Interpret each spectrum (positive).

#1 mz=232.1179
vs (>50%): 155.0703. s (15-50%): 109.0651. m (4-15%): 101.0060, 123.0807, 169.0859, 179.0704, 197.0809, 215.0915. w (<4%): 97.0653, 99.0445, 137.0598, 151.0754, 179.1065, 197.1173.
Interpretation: C10H18NO5+; most likely C10H14O5 as [M+NH4]+. No structure assigned. Eluted at 3.3 min.

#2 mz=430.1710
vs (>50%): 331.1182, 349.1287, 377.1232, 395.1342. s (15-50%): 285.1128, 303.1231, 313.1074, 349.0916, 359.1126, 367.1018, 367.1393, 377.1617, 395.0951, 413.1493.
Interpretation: C19H28NO10+; most likely C19H24O10 as [M+NH4]+. No structure assigned. Eluted at 3.3 min.

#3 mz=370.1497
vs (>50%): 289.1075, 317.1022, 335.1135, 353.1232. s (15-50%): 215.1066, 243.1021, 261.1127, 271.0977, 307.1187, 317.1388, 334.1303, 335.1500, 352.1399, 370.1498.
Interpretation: Composition C17H24NO8+; not identified further. Eluted at 3.4 min.

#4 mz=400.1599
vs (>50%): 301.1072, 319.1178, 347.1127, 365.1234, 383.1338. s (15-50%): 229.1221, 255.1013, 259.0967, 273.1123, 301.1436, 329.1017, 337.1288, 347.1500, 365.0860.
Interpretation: C18H26NO9+; most likely C18H22O9 as [M+NH4]+. No structure assigned. Eluted at 3.4 min.

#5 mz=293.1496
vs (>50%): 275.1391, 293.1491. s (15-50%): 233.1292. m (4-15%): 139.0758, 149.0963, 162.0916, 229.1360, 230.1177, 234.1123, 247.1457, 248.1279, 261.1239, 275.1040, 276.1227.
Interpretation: Composition C15H21N2O4+; not identified further. Eluted at 3.5 min.

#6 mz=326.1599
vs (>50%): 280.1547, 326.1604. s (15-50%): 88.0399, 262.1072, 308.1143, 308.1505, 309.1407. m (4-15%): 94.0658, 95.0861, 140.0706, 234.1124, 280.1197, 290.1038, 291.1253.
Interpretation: Assigned ions: 308.1505 C16H22NO5+, 280.1547 C15H22NO4+, 262.1072 C14H16NO4+, 234.1124 C13H16NO3+, 95.0861 C7H11+, 88.0399 C3H6NO2+. C16H24NO6+; most likely C16H23NO6 as [M+H]+. No structure assigned. Eluted at 3.5 min.

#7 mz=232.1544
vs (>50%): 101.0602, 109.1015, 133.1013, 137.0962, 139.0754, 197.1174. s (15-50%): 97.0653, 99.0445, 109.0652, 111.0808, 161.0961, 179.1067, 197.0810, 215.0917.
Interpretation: Composition C11H22NO4+; not identified further. Eluted at 3.6 min.

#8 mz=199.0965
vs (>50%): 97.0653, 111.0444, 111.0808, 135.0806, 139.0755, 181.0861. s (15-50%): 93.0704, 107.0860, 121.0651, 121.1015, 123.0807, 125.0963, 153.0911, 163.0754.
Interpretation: Composition C10H15O4+; not identified further. Eluted at 3.6 min.

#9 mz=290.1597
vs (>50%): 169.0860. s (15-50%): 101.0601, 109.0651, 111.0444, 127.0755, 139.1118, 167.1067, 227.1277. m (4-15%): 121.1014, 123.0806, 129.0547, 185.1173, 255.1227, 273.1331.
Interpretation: Fragments: 227.1277 C12H19O4+, 169.0860 C9H13O3+, 167.1067 C10H15O2+, 127.0755 C7H11O2+, 109.0651 C7H9O+, 101.0601 C5H9O2+. Composition C13H24NO6+; not identified further. Eluted at 3.6 min.

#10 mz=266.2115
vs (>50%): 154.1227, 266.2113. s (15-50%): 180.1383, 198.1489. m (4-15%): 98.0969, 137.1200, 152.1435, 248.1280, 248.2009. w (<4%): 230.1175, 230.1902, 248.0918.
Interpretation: Peaks explained: 248.2009 C16H26NO+, 198.1489 C11H20NO2+, 180.1383 C11H18NO+, 154.1227 C9H16NO+, 152.1435 C10H18N+, 98.0969 C6H12N+. Composition C16H28NO2+; not identified further. Eluted at 3.6 min.

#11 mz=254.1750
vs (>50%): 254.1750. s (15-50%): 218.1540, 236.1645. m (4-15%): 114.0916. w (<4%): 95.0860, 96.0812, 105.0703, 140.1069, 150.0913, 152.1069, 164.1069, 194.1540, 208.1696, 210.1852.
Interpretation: C14H24NO3+; most likely C14H23NO3 as [M+H]+. No structure assigned. Eluted at 3.7 min.

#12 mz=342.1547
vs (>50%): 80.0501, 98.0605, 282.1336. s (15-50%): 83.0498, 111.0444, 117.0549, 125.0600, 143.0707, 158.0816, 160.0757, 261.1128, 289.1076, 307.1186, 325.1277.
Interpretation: Fragment formulas: 282.1336 C14H20NO5+, 80.0501 C5H6N+. Composition C16H24NO7+; not identified further. Eluted at 3.8 min.

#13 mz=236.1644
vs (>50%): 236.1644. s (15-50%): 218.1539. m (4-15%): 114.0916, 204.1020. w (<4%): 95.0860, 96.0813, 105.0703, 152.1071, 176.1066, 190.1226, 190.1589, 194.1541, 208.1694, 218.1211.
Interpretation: Composition C14H22NO2+; not identified further. Eluted at 3.8 min.

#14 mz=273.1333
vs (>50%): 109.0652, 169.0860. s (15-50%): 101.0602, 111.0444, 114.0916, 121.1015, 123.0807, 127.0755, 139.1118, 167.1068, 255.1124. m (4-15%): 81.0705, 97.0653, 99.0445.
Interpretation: C13H21O6+; most likely C13H20O6 as [M+H]+. No structure assigned. Eluted at 3.9 min.

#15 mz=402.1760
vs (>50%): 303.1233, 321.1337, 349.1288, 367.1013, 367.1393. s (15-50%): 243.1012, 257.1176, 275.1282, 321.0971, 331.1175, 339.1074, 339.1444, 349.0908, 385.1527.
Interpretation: C18H28NO9+; most likely C18H24O9 as [M+NH4]+. No structure assigned. Eluted at 3.9 min.

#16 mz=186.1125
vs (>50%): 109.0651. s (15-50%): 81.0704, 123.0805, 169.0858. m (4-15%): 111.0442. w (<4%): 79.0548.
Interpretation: Assigned ions: 169.0858 C9H13O3+, 111.0442 C6H7O2+, 109.0651 C7H9O+, 81.0704 C6H9+. C9H16NO3+; most likely C9H12O3 as [M+NH4]+. No structure assigned. Eluted at 4.1 min.
Possible structures for C9H12O3 [M+NH4]+ (probability): 3-methyl-2-(3-oxobutyl)-2H-furan-5-one, CC(=O)CCC1OC(=O)C=C1C: 8%; 3,5-dimethyl-5-(2-oxopropyl)furan-2-one, CC(=O)CC1(C)C=C(C)C(=O)O1: 3%; not listed: 89%

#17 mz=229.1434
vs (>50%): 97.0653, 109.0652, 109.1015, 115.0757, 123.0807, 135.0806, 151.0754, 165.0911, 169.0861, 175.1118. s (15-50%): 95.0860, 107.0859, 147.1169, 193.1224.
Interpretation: Composition C12H21O4+; not identified further. Eluted at 4.1 min.

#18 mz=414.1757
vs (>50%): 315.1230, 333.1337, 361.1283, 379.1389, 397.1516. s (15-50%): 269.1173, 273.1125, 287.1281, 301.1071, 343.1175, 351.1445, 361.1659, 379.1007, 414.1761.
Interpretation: Fragment formulas: 397.1516 C19H25O9+, 379.1389 C19H23O8+, 361.1283 C19H21O7+, 333.1337 C18H21O6+, 315.1230 C18H19O5+, 287.1281 C17H19O4+. C19H28NO9+; most likely C19H24O9 as [M+NH4]+. No structure assigned. Eluted at 4.1 min.

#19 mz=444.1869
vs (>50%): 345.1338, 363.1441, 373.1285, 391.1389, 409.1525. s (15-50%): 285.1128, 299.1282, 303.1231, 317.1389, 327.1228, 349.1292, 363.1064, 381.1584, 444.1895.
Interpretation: C20H30NO10+; most likely C20H26O10 as [M+NH4]+. No structure assigned. Eluted at 4.1 min.

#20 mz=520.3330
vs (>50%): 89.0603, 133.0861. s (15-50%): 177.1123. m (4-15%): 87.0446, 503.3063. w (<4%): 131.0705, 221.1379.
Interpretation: Fragment formulas: 177.1123 C8H17O4+, 89.0603 C4H9O2+, 87.0446 C4H7O2+. Neutral formula C22H46O12 ([M+NH4]+); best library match undecaethylene glycol, SMILES OCCOCCOCCOCCOCCOCCOCCOCCOCCOCCOCCO. Eluted at 4.2 min.

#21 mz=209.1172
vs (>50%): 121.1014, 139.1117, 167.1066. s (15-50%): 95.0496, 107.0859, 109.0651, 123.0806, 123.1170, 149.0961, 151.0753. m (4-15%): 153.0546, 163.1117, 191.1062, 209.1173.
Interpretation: Main product ions: 167.1066 C10H15O2+, 151.0753 C9H11O2+, 149.0961 C10H13O+, 139.1117 C9H15O+, 109.0651 C7H9O+, 107.0859 C8H11+. Composition C12H17O3+; not identified further. Eluted at 4.2 min.

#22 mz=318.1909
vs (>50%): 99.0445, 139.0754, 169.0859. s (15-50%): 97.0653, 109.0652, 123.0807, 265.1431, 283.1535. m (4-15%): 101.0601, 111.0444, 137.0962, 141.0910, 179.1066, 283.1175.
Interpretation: Fragment formulas: 169.0859 C9H13O3+, 141.0910 C8H13O2+, 109.0652 C7H9O+, 101.0601 C5H9O2+, 99.0445 C5H7O2+, 97.0653 C6H9O+. C15H28NO6+; most likely C15H24O6 as [M+NH4]+. No structure assigned. Eluted at 4.3 min.

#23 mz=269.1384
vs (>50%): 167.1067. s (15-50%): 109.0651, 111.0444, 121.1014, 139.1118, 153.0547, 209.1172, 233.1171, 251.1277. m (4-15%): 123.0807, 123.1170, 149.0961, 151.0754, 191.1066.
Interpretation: Composition C14H21O5+; not identified further. This ion alone may not settle the call. Eluted at 4.3 min.

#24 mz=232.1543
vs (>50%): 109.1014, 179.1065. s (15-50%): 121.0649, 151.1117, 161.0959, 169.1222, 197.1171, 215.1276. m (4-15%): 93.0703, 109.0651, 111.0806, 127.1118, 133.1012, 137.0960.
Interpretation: Peaks explained: 179.1065 C11H15O2+, 109.1014 C8H13+. C11H22NO4+; most likely C11H18O4 as [M+NH4]+. No structure assigned. Eluted at 4.4 min.

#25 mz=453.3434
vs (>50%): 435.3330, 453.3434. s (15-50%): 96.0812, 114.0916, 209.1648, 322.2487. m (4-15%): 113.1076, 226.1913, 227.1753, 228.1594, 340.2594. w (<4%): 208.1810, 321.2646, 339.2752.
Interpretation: Composition C24H45N4O4+; not identified further. Eluted at 4.4 min.

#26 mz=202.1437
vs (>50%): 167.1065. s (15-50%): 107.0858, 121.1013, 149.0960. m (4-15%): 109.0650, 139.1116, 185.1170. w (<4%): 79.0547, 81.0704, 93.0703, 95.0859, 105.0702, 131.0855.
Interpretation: C10H20NO3+; most likely C10H16O3 as [M+NH4]+. No structure assigned. Likely class: Lactones. Eluted at 4.4 min.
Possible structures for C10H16O3 [M+NH4]+ (probability): CC(=O)CCCCC1CCC(=O)O1 (in silico): 17%; CC(=O)CCC1CC(=O)OC1(C)C: 3%; 6,6-dimethyl-5-(2-oxopropyl)oxan-2-one, CC(=O)CC1CCC(=O)OC1(C)C: 3%; not listed: 77%

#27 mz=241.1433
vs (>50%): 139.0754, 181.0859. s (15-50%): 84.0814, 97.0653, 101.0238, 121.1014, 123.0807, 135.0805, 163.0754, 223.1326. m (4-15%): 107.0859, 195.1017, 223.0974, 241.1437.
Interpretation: Ion C13H21O4+; neutral C13H20O4, RDBE 4; structure open. Eluted at 4.4 min.

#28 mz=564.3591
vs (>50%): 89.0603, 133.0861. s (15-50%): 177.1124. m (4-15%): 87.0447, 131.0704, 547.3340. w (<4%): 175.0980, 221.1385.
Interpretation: Peaks explained: 177.1124 C8H17O4+, 89.0603 C4H9O2+. C24H50O13, [M+NH4]+: dodecaethylene glycol or an isomer (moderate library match). OCCOCCOCCOCCOCCOCCOCCOCCOCCOCCOCCOCCO. Eluted at 4.5 min.

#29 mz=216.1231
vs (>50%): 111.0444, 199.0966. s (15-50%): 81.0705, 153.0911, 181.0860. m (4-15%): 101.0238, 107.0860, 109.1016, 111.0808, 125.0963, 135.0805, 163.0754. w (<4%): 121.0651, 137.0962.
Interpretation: Fragments: 199.0966 C10H15O4+, 111.0444 C6H7O2+. Composition C10H18NO4+; not identified further. Eluted at 4.5 min.

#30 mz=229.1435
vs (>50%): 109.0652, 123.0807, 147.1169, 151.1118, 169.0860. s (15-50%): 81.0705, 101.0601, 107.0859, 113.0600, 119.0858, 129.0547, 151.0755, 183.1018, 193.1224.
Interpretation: Assigned ions: 151.1118 C10H15O+, 109.0652 C7H9O+. C12H21O4+; most likely C12H20O4 as [M+H]+. No structure assigned. Eluted at 4.6 min.

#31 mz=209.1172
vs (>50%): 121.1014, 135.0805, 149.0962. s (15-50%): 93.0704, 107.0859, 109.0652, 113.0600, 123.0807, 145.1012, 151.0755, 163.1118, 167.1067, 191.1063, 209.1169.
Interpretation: Composition C12H17O3+; not identified further. Eluted at 4.8 min.

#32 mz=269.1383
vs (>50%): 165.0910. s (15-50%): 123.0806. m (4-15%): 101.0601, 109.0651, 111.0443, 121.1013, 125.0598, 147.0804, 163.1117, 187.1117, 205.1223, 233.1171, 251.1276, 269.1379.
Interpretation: Composition C14H21O5+; not identified further. Eluted at 4.9 min.

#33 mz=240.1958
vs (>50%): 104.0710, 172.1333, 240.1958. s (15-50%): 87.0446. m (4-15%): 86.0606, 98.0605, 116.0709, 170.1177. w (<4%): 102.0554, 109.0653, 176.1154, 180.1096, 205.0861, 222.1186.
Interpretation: C14H26NO2+; most likely C14H25NO2 as [M+H]+. No structure assigned. Eluted at 5.0 min.
Possible structures for C14H25NO2 [M+H]+ (probability): CC(C)=CCN(CC=C(C)C)CCCC(=O)O (in silico): 11%; not listed: 89%

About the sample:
Source given for the study: environmental samples
MS platform: Q Exactive
Extract: solid-phase extraction, PPL cartridge
Material: seawater dissolved organic matter
Setting: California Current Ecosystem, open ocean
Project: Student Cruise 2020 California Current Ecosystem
